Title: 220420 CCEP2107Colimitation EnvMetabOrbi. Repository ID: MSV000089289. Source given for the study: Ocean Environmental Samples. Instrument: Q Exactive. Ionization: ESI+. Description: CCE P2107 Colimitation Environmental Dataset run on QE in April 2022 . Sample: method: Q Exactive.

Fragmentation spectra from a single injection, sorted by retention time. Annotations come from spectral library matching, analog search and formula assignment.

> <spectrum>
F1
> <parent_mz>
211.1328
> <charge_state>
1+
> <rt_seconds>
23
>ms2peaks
81.0701,68 (C6H9+ (C6H10O3 lost))
91.0543,117 (C7H7+ (C5H12O3 lost))
93.0699,128 (C7H9+ (C5H10O3 lost))
95.0492,42 (C6H7O+ (C6H12O2 lost))
105.0699,130 (C8H9+ (C4H10O3 lost))
107.0856,64 (C8H11+ (C4H8O3 lost))
109.0649,108 (C7H9O+ (C5H10O2 lost))
119.0856,52 (C9H11+ (C3H8O3 lost))
131.0856,71 (C10H11+ (C2H8O3 lost))
133.1012,999
137.0598,84 (C8H9O2+ (C4H10O lost))
147.1169,232 (C11H15+ (CH2O2 + H2O lost))
151.1118,705 (C10H15O+ (piece *C1CCC(=O)C1CC=CCC))
155.0703,187 (C8H11O3+ (piece *CC1C(=O)CCC1CC(=O)O))
165.1274,46 (C11H17O+ (CH2O2 lost))
175.1118,105 (C12H15O+ (2 H2O lost))
193.1224,224 (C12H17O2+ (H2O lost))
211.1329,134 (C12H19O3+ (precursor))
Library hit: Jasmonic acid; C12H18O3; [M+H]+; CCC=CCC1C(=O)CCC1CC(=O)O. Compound class: Lipids and lipid-like molecules / Fatty Acyls.

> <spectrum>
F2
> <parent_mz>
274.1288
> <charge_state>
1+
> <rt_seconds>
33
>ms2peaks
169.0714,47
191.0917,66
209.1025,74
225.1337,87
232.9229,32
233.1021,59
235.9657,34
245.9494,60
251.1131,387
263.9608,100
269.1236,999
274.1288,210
No annotation.

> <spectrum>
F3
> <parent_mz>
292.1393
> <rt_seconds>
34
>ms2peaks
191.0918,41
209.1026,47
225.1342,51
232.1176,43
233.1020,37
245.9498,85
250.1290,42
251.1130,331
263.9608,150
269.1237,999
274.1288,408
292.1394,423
No confident match or formula.

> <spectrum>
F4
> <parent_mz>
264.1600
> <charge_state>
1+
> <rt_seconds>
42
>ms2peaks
144.0657,8 (C6H10NO3+ (C9H12 lost))
160.1115,7 (C11H14N+ (C4H8O3 lost))
164.9205,14
176.1066,9 (C11H14NO+ (C4H8O2 lost))
180.1388,9 (C11H18NO+ (C4H4O2 lost))
181.1459,12
190.1225,17 (C12H16NO+ (C3H6O2 lost))
196.0970,54 (C10H14NO3+ (C5H8 lost))
204.1021,9 (C12H14NO2+ (C3H8O lost))
204.1386,10 (C13H18NO+ (C2H4O2 lost))
214.1059,11
218.1178,19 (C13H16NO2+ (C2H6O lost))
220.1324,13
232.0969,16
232.1167,7
246.1118,44
246.1519,20
264.1597,999 (C15H22NO3+ (precursor))
The ion is C15H22NO3+.

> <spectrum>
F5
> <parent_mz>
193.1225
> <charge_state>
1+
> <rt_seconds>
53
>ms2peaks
79.0544,33
84.0573,61
91.0544,131 (C7H7+ (C5H10O2 lost))
93.0701,51 (C7H9+ (C5H8O2 lost))
97.0287,41 (C5H5O2+ (C7H12 lost))
105.0700,174 (C8H9+ (C4H8O2 lost))
107.0856,44 (C8H11+ (C4H6O2 lost))
109.0647,37
119.0854,80 (C9H11+ (C3H6O2 lost))
131.0856,66 (C10H11+ (C2H6O2 lost))
133.1013,999
147.0474,75
147.0814,42 (C10H11O+ (C2H6O lost))
147.1170,219 (C11H15+ (CH2O2 lost))
151.0755,51 (C9H11O2+ (C3H6 lost))
151.1119,67 (C10H15O+ (C2H2O lost))
175.1116,101 (C12H15O+ (H2O lost))
193.1226,229 (C12H17O2+ (precursor))
The ion is C12H17O2+.

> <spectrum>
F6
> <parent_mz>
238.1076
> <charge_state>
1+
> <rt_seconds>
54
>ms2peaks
83.0493,131 (C5H7O+ (C7H9NO3 lost))
85.0286,82 (C4H5O2+ (C8H11NO2 lost))
97.0285,298 (C5H5O2+ (C7H11NO2 lost))
99.0440,87 (C5H7O2+ (C7H9NO2 lost))
111.0441,149 (C6H7O2+ (C6H9NO2 lost))
125.0599,99 (C7H9O2+ (C5H7NO2 lost))
136.0619,295
139.0391,92 (C7H7O3+ (C5H9NO lost))
141.0550,117 (C7H9O3+ (C5H7NO lost))
171.0653,170 (C8H11O4+ (C4H5N lost))
178.0863,562 (C10H12NO2+ (C2H4O2 lost))
185.0806,99 (C9H13O4+ (C3H3N lost))
192.0877,111
192.1023,103 (C11H14NO2+ (CH2O2 lost))
220.0822,283
220.0982,226
220.1337,75
238.1080,999 (C12H16NO4+ (precursor))
The ion is C12H16NO4+.

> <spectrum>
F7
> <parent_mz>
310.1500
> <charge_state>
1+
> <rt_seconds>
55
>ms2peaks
84.0810,102 (C5H10N+)
85.0285,74 (C4H5O2+)
87.0442,57 (C4H7O2+)
97.0285,212 (C5H5O2+)
98.0601,46 (C5H8NO+)
102.0550,84 (C4H8NO2+)
111.0441,55 (C6H7O2+ (C6H17NO6 lost))
115.0390,95 (C5H7O3+ (C7H17NO5 lost))
116.0707,172 (C5H10NO2+ (C7H14O6 lost))
130.0863,79 (C6H12NO2+ (C6H12O6 lost))
146.0813,152 (C6H12NO3+ (C6H12O5 lost))
164.0920,999 (C6H14NO4+ (C6H10O4 lost))
174.1490,134 (C9H20NO2+ (C3H4O6 lost))
260.1131,177 (C11H18NO6+ (CH6O2 lost))
274.1291,83 (C12H20NO6+ (2 H2O lost))
278.1237,253 (C11H20NO7+ (CH4O lost))
292.1390,296 (C12H22NO7+ (H2O lost))
293.1142,63
The ion is C12H24NO8+.

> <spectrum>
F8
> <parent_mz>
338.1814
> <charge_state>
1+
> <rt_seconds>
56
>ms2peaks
84.0446,120 (C4H6NO+)
85.0286,130 (C4H5O2+)
87.0443,169 (C4H7O2+)
88.0758,255 (C4H10NO+)
98.0602,304 (C5H8NO+)
112.0757,128 (C6H10NO+)
118.0862,173 (C5H12NO2+)
129.0546,119 (C6H9O3+)
130.0864,235 (C6H12NO2+)
132.1021,166 (C6H14NO2+)
142.0864,157 (C7H12NO2+ (C7H16O6 lost))
144.1020,199 (C7H14NO2+ (C7H14O6 lost))
160.0970,999 (C7H14NO3+ (C7H14O5 lost))
174.1128,482 (C8H16NO3+ (C6H12O5 lost))
302.1260,116
306.1552,783 (C13H24NO7+ (CH4O lost))
320.1253,149
320.1702,407 (C14H26NO7+ (H2O lost))
The ion is C14H28NO8+. Likely class: Organooxygen compounds.

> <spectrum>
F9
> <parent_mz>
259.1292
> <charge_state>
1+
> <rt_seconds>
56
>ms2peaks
86.0966,31 (C5H12N+ (C6H7NO5 lost))
98.0602,32 (C5H8NO+ (C6H11NO4 lost))
100.1122,128 (C6H14N+ (C5H5NO5 lost))
110.0600,30 (C6H8NO+ (C5H11NO4 lost))
111.0444,38 (C6H7O2+ (C5H12N2O3 lost))
139.0755,37 (C8H11O2+ (C3H8N2O3 lost))
149.0961,35 (C10H13O+ (CH6N2O4 lost))
184.0848,103 (C8H12N2O3+•)
185.0926,33 (C8H13N2O3+ (C3H6O2 lost))
199.1100,34
212.0788,38 (C9H12N2O4+•)
213.0872,73 (C9H13N2O4+ (C2H6O lost))
217.1190,35 (C9H17N2O4+ (C2H2O lost))
223.1086,47 (C11H15N2O3+ (2 H2O lost))
227.0521,36
241.1175,77
244.1057,226 (C10H16N2O5+•)
259.1299,999 (C11H19N2O5+ (precursor))
C11H19N2O5+; most likely C11H18N2O5 as [M+H]+. No structure assigned.

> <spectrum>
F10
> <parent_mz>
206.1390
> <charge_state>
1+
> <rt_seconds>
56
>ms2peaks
84.0447,221 (C4H6NO+ (C5H14O3 lost))
84.0810,187 (C5H10N+ (C4H10O4 lost))
86.0602,166 (C4H8NO+ (C5H12O3 lost))
88.0759,303 (C4H10NO+ (C5H10O3 lost))
97.0286,160 (C5H5O2+ (C4H15NO2 lost))
98.0601,842 (C5H8NO+ (C4H12O3 lost))
99.0441,186 (C5H7O2+ (C4H13NO2 lost))
112.0758,369 (C6H10NO+ (C3H10O3 lost))
114.0551,294
116.0707,290 (C5H10NO2+ (C4H10O2 lost))
118.0864,238 (C5H12NO2+ (C4H8O2 lost))
126.0552,266 (C6H8NO2+ (C3H12O2 lost))
128.0707,192 (C6H10NO2+ (C3H10O2 lost))
142.0864,374 (C7H12NO2+ (C2H8O2 lost))
156.0655,261
174.0772,190
174.1127,862 (C8H16NO3+ (CH4O lost))
206.1379,999 (C9H20NO4+ (precursor))
The ion is C9H20NO4+.

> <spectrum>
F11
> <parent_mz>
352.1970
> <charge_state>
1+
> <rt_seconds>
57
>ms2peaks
83.0494,65 (C5H7O+)
85.0285,74 (C4H5O2+)
88.0758,116 (C4H10NO+)
98.0602,121 (C5H8NO+)
100.0758,268 (C5H10NO+)
104.1070,150 (C5H14NO+)
111.0443,66 (C6H7O2+)
112.0757,102 (C6H10NO+)
116.0708,62 (C5H10NO2+)
118.0863,143 (C5H12NO2+)
124.0758,69 (C7H10NO+)
132.1019,62 (C6H14NO2+)
142.0864,76 (C7H12NO2+)
160.0971,165 (C7H14NO3+ (C8H16O5 lost))
174.1126,999 (C8H16NO3+ (C7H14O5 lost))
188.1281,76 (C9H18NO3+ (C6H12O5 lost))
216.0991,65
352.2005,331 (C15H30NO8+ (precursor))
The ion is C15H30NO8+. Likely class: Organooxygen compounds.

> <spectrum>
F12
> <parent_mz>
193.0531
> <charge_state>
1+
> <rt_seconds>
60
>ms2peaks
84.0572,637
87.0265,58 (C4H7S+ (C3H6O4 lost))
97.0285,172 (C5H5O2+ (C2H8O2S lost))
133.1013,60
143.0163,66 (C6H7O2S+ (CH6O2 lost))
147.0475,999 (C6H11O2S+ (CH2O2 lost))
161.0269,176 (C6H9O3S+ (CH4O lost))
193.0526,99 (C7H13O4S+ (precursor))
C7H13O4S+; most likely C7H12O4S as [M+H]+. No structure assigned.

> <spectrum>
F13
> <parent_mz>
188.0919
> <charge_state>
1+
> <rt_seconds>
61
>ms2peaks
82.0653,95 (C5H8N+ (C3H6O4 lost))
83.0494,367 (C5H7O+ (C3H7NO3 lost))
84.0446,973 (C4H6NO+ (C4H8O3 lost))
85.0286,592 (C4H5O2+ (C4H9NO2 lost))
86.0602,238 (C4H8NO+ (C4H6O3 lost))
96.0445,79 (C5H6NO+ (C3H8O3 lost))
100.0757,94 (C5H10NO+ (C3H4O3 lost))
110.0602,214 (C6H8NO+ (C2H6O3 lost))
111.0442,671 (C6H7O2+ (C2H7NO2 lost))
114.0551,188 (C5H8NO2+ (C3H6O2 lost))
126.0551,922 (C6H8NO2+ (C2H6O2 lost))
128.0707,999 (C6H10NO2+ (C2H4O2 lost))
129.0547,186 (C6H9O3+ (C2H5NO lost))
146.0813,420 (C6H12NO3+ (C2H2O lost))
152.0707,111 (C8H10NO2+ (2 H2O lost))
156.0656,147 (C7H10NO3+ (CH4O lost))
170.0814,356 (C8H12NO3+ (H2O lost))
188.0918,290 (C8H14NO4+ (precursor))
The ion is C8H14NO4+. Likely class: Organooxygen compounds. Possibly formed in the source.

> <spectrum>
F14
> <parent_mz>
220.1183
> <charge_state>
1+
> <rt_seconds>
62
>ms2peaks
83.0493,588 (C5H7O+ (C4H11NO4 lost))
84.0446,380 (C4H6NO+ (C5H12O4 lost))
85.0286,813 (C4H5O2+ (C5H13NO3 lost))
86.0602,190 (C4H8NO+ (C5H10O4 lost))
110.0601,436 (C6H8NO+ (C3H10O4 lost))
111.0441,958 (C6H7O2+ (C3H11NO3 lost))
112.0757,147 (C6H10NO+ (C3H8O4 lost))
126.0550,527 (C6H8NO2+ (C3H10O3 lost))
126.0913,144 (C7H12NO+ (C2H6O4 lost))
128.0706,999 (C6H10NO2+ (C3H8O3 lost))
129.0546,316 (C6H9O3+ (C3H9NO2 lost))
142.0863,209 (C7H12NO2+ (C2H6O3 lost))
146.0810,252 (C6H12NO3+ (C3H6O2 lost))
152.0708,254 (C8H10NO2+ (CH8O3 lost))
170.0813,841 (C8H12NO3+ (CH6O2 lost))
188.0919,674 (C8H14NO4+ (CH4O lost))
188.1279,154
202.1068,235 (C9H16NO4+ (H2O lost))
C9H18NO5+; most likely C9H17NO5 as [M+H]+. No structure assigned. Likely class: Organooxygen compounds.

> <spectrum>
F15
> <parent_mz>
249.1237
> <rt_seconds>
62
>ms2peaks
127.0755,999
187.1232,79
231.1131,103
Unassigned.

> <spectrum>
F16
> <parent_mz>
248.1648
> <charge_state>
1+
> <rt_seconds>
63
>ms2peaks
83.0494,16 (C5H7O+ (C10H15NO lost))
94.0652,17 (C6H8N+ (C9H14O2 lost))
95.0492,9 (C6H7O+ (C9H15NO lost))
111.0441,15 (C6H7O2+ (C9H15N lost))
126.0549,9 (C6H8NO2+ (C9H14 lost))
128.0709,13 (C6H10NO2+ (C9H12 lost))
155.0706,9
156.0654,9
170.0820,10
180.1021,107 (C10H14NO2+ (C5H8 lost))
180.1373,14
195.0655,8
202.1231,12 (C13H16NO+ (C2H6O lost))
204.1388,10 (C13H18NO+ (C2H4O lost))
220.1329,18 (C13H18NO2+ (C2H4 lost))
230.1188,27
232.1246,16
248.1647,999 (C15H22NO2+ (precursor))
The ion is C15H22NO2+.

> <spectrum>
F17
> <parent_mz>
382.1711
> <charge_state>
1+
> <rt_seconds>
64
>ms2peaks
84.0446,99 (C4H6NO+)
96.0445,67 (C5H6NO+)
97.0286,58 (C5H5O2+)
98.0601,116 (C5H8NO+)
100.0759,61 (C5H10NO+)
110.0602,57 (C6H8NO+)
111.0442,97 (C6H7O2+)
126.0551,400 (C6H8NO2+)
138.0551,999 (C7H8NO2+)
140.0706,60 (C7H10NO2+)
144.0657,396 (C6H10NO3+)
168.0657,280 (C8H10NO3+)
182.0813,56 (C9H12NO3+)
186.0762,464 (C8H12NO4+ (C7H16O6 lost))
190.1078,75 (C8H16NO4+ (C7H12O6 lost))
204.0868,438 (C8H14NO5+ (C7H14O5 lost))
218.1027,57 (C9H16NO5+ (C6H12O5 lost))
365.1345,93
C15H28NO10+; most likely C15H27NO10 as [M+H]+. No structure assigned. Likely class: Organooxygen compounds.

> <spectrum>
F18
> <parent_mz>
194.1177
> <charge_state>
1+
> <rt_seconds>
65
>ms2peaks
106.0652,20 (C7H8N+ (C4H8O2 lost))
108.0809,28 (C7H10N+ (C4H6O2 lost))
121.0887,22 (C8H11N+•)
122.0966,19 (C8H12N+ (C3H4O2 lost))
124.0508,20
127.0391,31
133.0650,18 (C9H9O+ (C2H7NO lost))
135.0444,14 (C8H7O2+ (C3H9N lost))
137.0599,15 (C8H9O2+ (C3H7N lost))
150.0916,66 (C9H12NO+ (C2H4O lost))
151.0756,156 (C9H11O2+ (C2H5N lost))
162.0915,22 (C10H12NO+ (CH4O lost))
163.0753,20 (C10H11O2+ (CH5N lost))
165.0913,88 (C10H13O2+ (CH3N lost))
176.0702,16
176.1067,36 (C11H14NO+ (H2O lost))
179.0940,16 (C10H13NO2+•)
194.1175,999 (C11H16NO2+ (precursor))
The ion is C11H16NO2+. Likely class: Tetrahydroisoquinolines.

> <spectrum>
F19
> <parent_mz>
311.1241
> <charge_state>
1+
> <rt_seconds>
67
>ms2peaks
86.0967,111 (C5H12N+)
122.0714,90
124.0759,47 (C7H10NO+ (C7H9NO5 lost))
126.0551,39 (C6H8NO2+ (C8H11NO4 lost))
136.0762,42 (C8H10NO+ (C6H9NO5 lost))
231.1130,51 (C13H15N2O2+ (CH4O4 lost))
247.1083,90 (C13H15N2O3+ (CH2O2 + H2O lost))
249.1241,71 (C13H17N2O3+ (CH2O3 lost))
251.1042,64
265.1192,118 (C13H17N2O4+ (CH2O2 lost))
266.1026,48 (C13H16NO5+ (CH3NO lost))
275.1027,137 (C14H15N2O4+ (2 H2O lost))
276.0878,50 (C14H14NO5+ (H2O + NH3 lost))
293.0779,49
293.1140,500 (C14H17N2O5+ (H2O lost))
293.1499,88
294.1001,95
311.1251,999 (C14H19N2O6+ (precursor))
C14H19N2O6+; most likely C14H18N2O6 as [M+H]+. No structure assigned. Likely class: Carboxylic acids and derivatives.

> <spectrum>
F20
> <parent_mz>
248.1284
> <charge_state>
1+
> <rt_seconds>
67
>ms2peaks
83.0492,19 (C5H7O+ (C9H11NO2 lost))
94.0653,21 (C6H8N+ (C8H10O3 lost))
95.0493,12 (C6H7O+ (C8H11NO2 lost))
111.0443,18 (C6H7O2+ (C8H11NO lost))
139.0754,15 (C8H11O2+ (C6H7NO lost))
155.0704,12 (C8H11O3+ (C6H7N lost))
156.0657,12 (C7H10NO3+ (C7H8 lost))
170.0810,13 (C8H12NO3+ (C6H6 lost))
180.1021,123 (C10H14NO2+ (C4H4O lost))
180.1382,14
202.1222,19 (C13H16NO+ (CH2O2 lost))
204.1386,12 (C13H18NO+ (CO2 lost))
213.0755,13
220.1326,19 (C13H18NO2+ (CO lost))
230.0818,11
230.1192,31
232.1245,17
248.1285,999 (C14H18NO3+ (precursor))
The ion is C14H18NO3+.

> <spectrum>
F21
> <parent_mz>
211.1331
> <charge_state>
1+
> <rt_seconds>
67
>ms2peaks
81.0701,68 (C6H9+ (C6H10O3 lost))
91.0544,118 (C7H7+ (C5H12O3 lost))
93.0700,133 (C7H9+ (C5H10O3 lost))
101.0599,112
105.0700,146 (C8H9+ (C4H10O3 lost))
107.0856,71 (C8H11+ (C4H8O3 lost))
109.0649,113 (C7H9O+ (C5H10O2 lost))
131.0857,63 (C10H11+ (C2H8O3 lost))
133.1013,999
137.0600,87 (C8H9O2+ (C4H10O lost))
147.1170,257 (C11H15+ (CH2O2 + H2O lost))
151.0757,65 (C9H11O2+ (C3H8O lost))
151.1120,683 (C10H15O+ (piece *C1CCC(=O)C1CC=CCC))
152.0706,67
155.0705,182 (C8H11O3+ (piece *CC1C(=O)CCC1CC(=O)O))
175.1118,86 (C12H15O+ (2 H2O lost))
193.0981,76
193.1232,224 (C12H17O2+ (H2O lost))
Level 2: Jasmonic acid | C12H18O3 | [M+H]+ | CCC=CCC1C(=O)CCC1CC(=O)O Stereochemistry is not determined. Belongs to Lipids and lipid-like molecules > Fatty Acyls.

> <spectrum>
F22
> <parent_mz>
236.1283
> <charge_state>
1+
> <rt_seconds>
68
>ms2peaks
88.0758,18 (C4H10NO+ (C9H8O2 lost))
95.0493,13 (C6H7O+ (C7H11NO2 lost))
97.0286,12 (C5H5O2+ (C8H13NO lost))
111.0442,16 (C6H7O2+ (C7H11NO lost))
113.0597,12 (C6H9O2+ (C7H9NO lost))
146.0814,16 (C6H12NO3+ (C7H6 lost))
162.0911,22 (C10H12NO+ (C3H6O2 lost))
174.1281,13 (C12H16N+ (CH2O3 lost))
176.0706,12 (C10H10NO2+ (C3H8O lost))
176.1064,25 (C11H14NO+ (C2H4O2 lost))
178.0867,13 (C10H12NO2+ (C3H6O lost))
190.0861,18 (C11H12NO2+ (C2H6O lost))
190.1216,16
192.1016,23 (C11H14NO2+ (C2H4O lost))
218.0802,32
218.1180,61 (C13H16NO2+ (H2O lost))
218.1535,15
236.1290,999 (C13H18NO3+ (precursor))
The ion is C13H18NO3+.

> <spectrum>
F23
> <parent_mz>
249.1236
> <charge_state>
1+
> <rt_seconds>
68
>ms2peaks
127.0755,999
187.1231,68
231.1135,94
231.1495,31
No annotation.

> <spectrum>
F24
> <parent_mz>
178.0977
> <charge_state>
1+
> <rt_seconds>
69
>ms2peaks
85.0286,41
87.0443,43
91.0544,39 (C7H7+ (C2H5N3O lost))
99.0441,26
101.0598,35
116.0707,29
119.0492,61 (C8H7O+ (CH5N3 lost))
128.0706,17
136.0759,577 (C8H10NO+ (CH2N2 lost))
160.0759,36
161.0701,85
178.0979,999 (C9H12N3O+ (precursor))
The ion is C9H12N3O+.

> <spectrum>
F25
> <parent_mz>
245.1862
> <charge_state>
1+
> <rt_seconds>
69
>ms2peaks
83.0856,27
99.0441,25
100.1122,816 (C6H14N+ (C6H11NO3 lost))
111.0439,33 (C6H7O2+ (C6H18N2O lost))
117.1388,64 (C6H17N2+ (C6H8O3 lost))
132.0657,25
144.0658,71 (C6H10NO3+ (C6H15N lost))
181.0978,67
185.0921,55
203.1027,173
203.1393,31
209.1649,220 (C12H21N2O+ (2 H2O lost))
210.1489,34 (C12H20NO2+ (H2O + NH3 lost))
221.9306,33
227.1035,28
227.1757,115 (C12H23N2O2+ (H2O lost))
245.1862,999 (C12H25N2O3+ (precursor))
C12H25N2O3+; most likely C12H24N2O3 as [M+H]+. No structure assigned. Likely class: Fatty Acyls.
Structure candidates for C12H24N2O3 [M+H]+, most likely first: 6-(6-aminohexylamino)-6-oxohexanoic acid, NCCCCCCNC(=O)CCCCC(=O)O (in silico) 0.10 | something else 0.90

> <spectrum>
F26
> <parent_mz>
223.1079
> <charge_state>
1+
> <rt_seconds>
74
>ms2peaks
93.0700,40 (C7H9+ (C4H6N2O3 lost))
107.0856,49 (C8H11+ (C3H4N2O3 lost))
121.1011,48 (C9H13+ (C2H2N2O3 lost))
131.0856,96 (C10H11+ (CH4N2O3 lost))
135.0803,41 (C9H11O+ (C2H4N2O2 lost))
136.0757,47 (C8H10NO+ (C3H5NO2 lost))
145.1013,84
149.0236,97 (C8H5O3+ (C3H10N2 lost))
149.0963,168 (C10H13O+ (CH2N2O2 lost))
163.0866,73 (C9H11N2O+ (C2H4O2 lost))
163.1118,79
164.0703,39 (C9H10NO2+ (C2H5NO lost))
177.1033,84 (C10H13N2O+ (CH2O2 lost))
179.0819,52 (C9H11N2O2+ (C2H4O lost))
205.0607,58
205.0975,441 (C11H13N2O2+ (H2O lost))
206.0799,49
223.1080,999 (C11H15N2O3+ (precursor))
The ion is C11H15N2O3+.

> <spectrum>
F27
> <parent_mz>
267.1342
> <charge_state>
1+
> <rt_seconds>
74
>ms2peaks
105.0701,15 (C8H9+ (C5H10N2O4 lost))
110.0602,16 (C6H8NO+ (C7H11NO3 lost))
119.0857,15 (C9H11+ (C4H8N2O4 lost))
120.0809,161 (C8H10N+ (C5H9NO4 lost))
124.0758,34 (C7H10NO+ (C6H9NO3 lost))
179.0821,25 (C9H11N2O2+ (C4H8O2 lost))
205.0979,27 (C11H13N2O2+ (C2H6O2 lost))
207.0765,22 (C10H11N2O3+ (C3H8O lost))
208.0968,17 (C11H14NO3+ (C2H5NO lost))
221.0928,29 (C11H13N2O3+ (C2H6O lost))
221.1305,36
223.1083,20 (C11H15N2O3+ (C2H4O lost))
231.1162,40
236.0952,16
249.0878,67
249.1240,183 (C13H17N2O3+ (H2O lost))
250.1057,48
267.1351,999 (C13H19N2O4+ (precursor))
The ion is C13H19N2O4+.

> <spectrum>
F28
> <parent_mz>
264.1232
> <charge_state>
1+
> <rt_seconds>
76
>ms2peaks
83.0493,30 (C5H7O+ (C9H11NO3 lost))
85.0285,32 (C4H5O2+ (C10H13NO2 lost))
86.0602,23
98.0600,27
104.0707,36 (C4H10NO2+ (C10H8O2 lost))
110.0602,25
111.0441,59 (C6H7O2+ (C8H11NO2 lost))
128.0710,36 (C6H10NO2+ (C8H8O2 lost))
144.0657,755 (C6H10NO3+ (C8H8O lost))
190.0714,96
196.0971,82 (C10H14NO3+ (C4H4O lost))
204.1022,25
214.1074,25
218.1179,39 (C13H16NO2+ (CH2O2 lost))
232.1184,56
246.1123,89 (C14H16NO3+ (H2O lost))
264.1243,999 (C14H18NO4+ (precursor))
C14H18NO4+; most likely C14H17NO4 as [M+H]+. No structure assigned.
Structure candidates for C14H17NO4 [M+H]+, most likely first: 2-morpholin-4-yl-4-oxo-4-phenylbutanoic acid, O=C(CC(C(=O)O)N1CCOCC1)c1ccccc1 0.31 | something else 0.69

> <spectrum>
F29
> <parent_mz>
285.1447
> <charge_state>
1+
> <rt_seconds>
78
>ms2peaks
93.0699,19 (C7H9+ (C6H12N2O5 lost))
105.0367,23
110.0602,19 (C6H8NO+ (C7H13NO4 lost))
195.1129,21 (C10H15N2O2+ (C3H6O3 lost))
197.0922,247 (C9H13N2O3+ (C4H8O2 lost))
222.0765,21 (C11H12NO4+ (C2H9NO lost))
222.1117,21
226.1311,87 (C11H18N2O3+•)
239.1041,39
241.0819,130 (C10H13N2O5+ (C3H8 lost))
245.1130,28 (C10H17N2O5+ (C3H4 lost))
249.1247,19
267.1012,37
267.1324,36
268.0816,23
268.1207,30
270.1212,103 (C12H18N2O5+•)
285.1449,999 (C13H21N2O5+ (precursor))
The ion is C13H21N2O5+. Likely class: Carboxylic acids and derivatives.
